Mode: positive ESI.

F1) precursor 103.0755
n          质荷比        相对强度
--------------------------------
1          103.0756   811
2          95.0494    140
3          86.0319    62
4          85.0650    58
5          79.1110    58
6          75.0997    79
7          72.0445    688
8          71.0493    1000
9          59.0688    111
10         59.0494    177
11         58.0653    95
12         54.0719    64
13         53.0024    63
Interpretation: Ion C5H11O2+, likely [M+H]+ of C5H10O2; structure open. Eluted at 14.3 min.
Fragment ions: 103.0756 = C5H11O2+ (precursor); 85.0650 = C5H9O+ (H2O lost); 71.0493 = C4H7O+ (CH4O lost); 59.0494 = C3H7O+ (C2H4O lost)
Chance of each structure for C5H10O2 [M+H]+: Methyl isobutyrate, COC(=O)C(C)C, p=7%; Methyl butyrate, CCCC(=O)OC, p=6%; 3-methoxy-2-methyloxetane, COC1COC1C, p=4%; other, p=83%

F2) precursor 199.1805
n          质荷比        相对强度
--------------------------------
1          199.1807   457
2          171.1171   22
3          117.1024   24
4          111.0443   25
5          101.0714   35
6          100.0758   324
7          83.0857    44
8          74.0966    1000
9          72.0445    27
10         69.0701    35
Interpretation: Ion C11H23N2O+, likely [M+H]+ of C11H22N2O; structure open. Eluted at 13.2 min.
Fragment ions: 199.1807 = C11H23N2O+ (precursor); 100.0758 = C5H10NO+ (C6H13N lost); 83.0857 = C6H11+; 74.0966 = C4H12N+
Chance of each structure for C11H22N2O [M+H]+: 3-cyclohexyl-1,1-diethylurea, CCN(CC)C(=O)NC1CCCCC1, p=20%; other, p=80%

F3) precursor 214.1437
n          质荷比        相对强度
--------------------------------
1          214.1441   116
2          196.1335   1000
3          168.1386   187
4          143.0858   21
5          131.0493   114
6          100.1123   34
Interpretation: Ion C11H20NO3+, likely [M+H]+ of C11H19NO3; structure open. Eluted at 14.5 min.
Fragment ions: 214.1441 = C11H20NO3+ (precursor); 196.1335 = C11H18NO2+ (H2O lost); 168.1386 = C10H18NO+ (CH2O2 lost)
Chance of each structure for C11H19NO3 [M+H]+: CNC(=O)C1CCC(C)(C(=O)O)C1(C)C, p=10%; CNC(=O)C1(C)CCC(C(=O)O)C1(C)C, p=4%; other, p=86%

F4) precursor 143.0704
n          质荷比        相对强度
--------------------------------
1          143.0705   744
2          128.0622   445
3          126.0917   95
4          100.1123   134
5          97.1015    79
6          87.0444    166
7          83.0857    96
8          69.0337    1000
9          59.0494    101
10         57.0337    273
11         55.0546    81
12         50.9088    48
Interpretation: Ion formula C7H11O3+; adduct and structure open. Eluted at 14.5 min.
Fragment ions: 143.0705 = C7H11O3+ (precursor); 87.0444 = C4H7O2+ (C3H4O lost); 69.0337 = C4H5O+ (C3H6O2 lost); 59.0494 = C3H7O+ (C4H4O2 lost); 57.0337 = C3H5O+ (C4H6O2 lost); 55.0546 = C4H7+ (C3H4O3 lost)
Chance of each structure for C7H10O3 [M+H]+: Glycidyl methacrylate, C=C(C)C(=O)OCC1CO1, p=11%; 4-hydroxybut-2-ynyl propanoate, CCC(=O)OCC#CCO, p=3%; other, p=86%

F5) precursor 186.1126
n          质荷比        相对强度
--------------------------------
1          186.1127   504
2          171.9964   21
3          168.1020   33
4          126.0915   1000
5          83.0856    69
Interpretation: Ion formula C9H16NO3+; adduct and structure open. Eluted at 13.3 min.
Fragment ions: 186.1127 = C9H16NO3+ (precursor); 126.0915 = C7H12NO+ (C2H4O2 lost); 83.0856 = C6H11+

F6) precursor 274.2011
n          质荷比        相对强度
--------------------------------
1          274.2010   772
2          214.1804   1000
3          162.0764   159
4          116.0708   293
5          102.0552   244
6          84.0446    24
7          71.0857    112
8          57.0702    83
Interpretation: Ion formula C14H28NO4+; adduct and structure open. Class: Carboxylic acids and derivatives. Eluted at 13.9 min.
Fragment ions: 274.2010 = C14H28NO4+ (precursor); 214.1804 = C12H24NO2+ (C2H4O2 lost); 162.0764 = C6H12NO4+; 116.0708 = C5H10NO2+; 102.0552 = C4H8NO2+; 71.0857 = C5H11+; 57.0702 = C4H9+

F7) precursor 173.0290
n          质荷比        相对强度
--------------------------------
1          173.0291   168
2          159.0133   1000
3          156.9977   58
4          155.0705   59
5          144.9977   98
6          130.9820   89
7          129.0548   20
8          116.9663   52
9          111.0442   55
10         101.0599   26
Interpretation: Unknown. Eluted at 14.3 min.

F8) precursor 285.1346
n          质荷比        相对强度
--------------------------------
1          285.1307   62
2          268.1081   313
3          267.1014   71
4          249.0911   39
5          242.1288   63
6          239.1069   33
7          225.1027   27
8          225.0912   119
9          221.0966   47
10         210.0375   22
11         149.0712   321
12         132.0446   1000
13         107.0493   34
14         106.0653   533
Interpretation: Ion formula probably C15H17N4O2+. Eluted at 13.9 min.
Fragment ions: 268.1081 = C15H14N3O2+ (NH3 lost); 242.1288 = C14H16N3O+ (HNCO lost); 149.0712 = C8H9N2O+; 132.0446 = C8H6NO+; 106.0653 = C7H8N+
Chance of each structure for C15H16N4O2 [M+H]+: NC(=O)Nc1ccc(Cc2ccc(NC(N)=O)cc2)cc1, p=34%; other, p=66%

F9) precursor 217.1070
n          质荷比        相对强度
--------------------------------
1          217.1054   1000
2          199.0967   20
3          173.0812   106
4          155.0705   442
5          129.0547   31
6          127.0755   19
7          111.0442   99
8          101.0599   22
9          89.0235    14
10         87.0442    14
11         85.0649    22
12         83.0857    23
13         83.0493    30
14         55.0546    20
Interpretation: No confident match or formula. Eluted at 13.0 min.

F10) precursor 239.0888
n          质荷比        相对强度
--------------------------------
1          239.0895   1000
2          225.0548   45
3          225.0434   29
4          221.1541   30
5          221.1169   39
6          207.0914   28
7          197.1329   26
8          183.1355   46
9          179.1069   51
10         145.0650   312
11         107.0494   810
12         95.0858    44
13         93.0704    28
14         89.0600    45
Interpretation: Ion formula C10H16NaO5+; adduct and structure open. Another ion of the same compound would help confirm this. Eluted at 15.0 min.
Fragment ions: 239.0895 = C10H16NaO5+ (precursor); 145.0650 = C10H9O+ (H7NaO4 lost); 107.0494 = C7H7O+; 95.0858 = C7H11+; 89.0600 = C4H9O2+

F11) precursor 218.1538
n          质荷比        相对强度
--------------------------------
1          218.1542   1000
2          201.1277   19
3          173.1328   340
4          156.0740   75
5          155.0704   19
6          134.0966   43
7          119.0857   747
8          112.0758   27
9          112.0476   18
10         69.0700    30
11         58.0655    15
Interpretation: Ion formula C14H20NO+; adduct and structure open. Eluted at 13.9 min.
Fragment ions: 218.1542 = C14H20NO+ (precursor); 173.1328 = C13H17+ (CH3NO lost); 134.0966 = C9H12N+ (C5H8O lost); 119.0857 = C9H11+ (C5H9NO lost); 69.0700 = C5H9+

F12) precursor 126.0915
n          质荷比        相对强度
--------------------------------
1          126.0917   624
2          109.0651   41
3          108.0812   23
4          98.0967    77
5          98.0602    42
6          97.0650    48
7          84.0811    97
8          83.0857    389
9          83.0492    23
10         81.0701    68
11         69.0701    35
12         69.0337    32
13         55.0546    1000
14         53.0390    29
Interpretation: Ion formula C7H12NO+; adduct and structure open. Eluted at 13.4 min.
Fragment ions: 126.0917 = C7H12NO+ (precursor); 109.0651 = C7H9O+ (NH3 lost); 98.0967 = C6H12N+ (CO lost); 98.0602 = C5H8NO+ (C2H4 lost); 97.0650 = C6H9O+ (CH3N lost); 84.0811 = C5H10N+ (C2H2O lost); 83.0857 = C6H11+ (HNCO lost); 81.0701 = C6H9+ (CH3NO lost); 55.0546 = C4H7+ (C3H5NO lost)

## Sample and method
Acquired on: Q Exactive HF
Extract: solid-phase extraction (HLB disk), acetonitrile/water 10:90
Method: LC-HRMS Q Exactive HF, positive mode
Material: river surface water
Setting: river, Luxembourg monitoring
Title: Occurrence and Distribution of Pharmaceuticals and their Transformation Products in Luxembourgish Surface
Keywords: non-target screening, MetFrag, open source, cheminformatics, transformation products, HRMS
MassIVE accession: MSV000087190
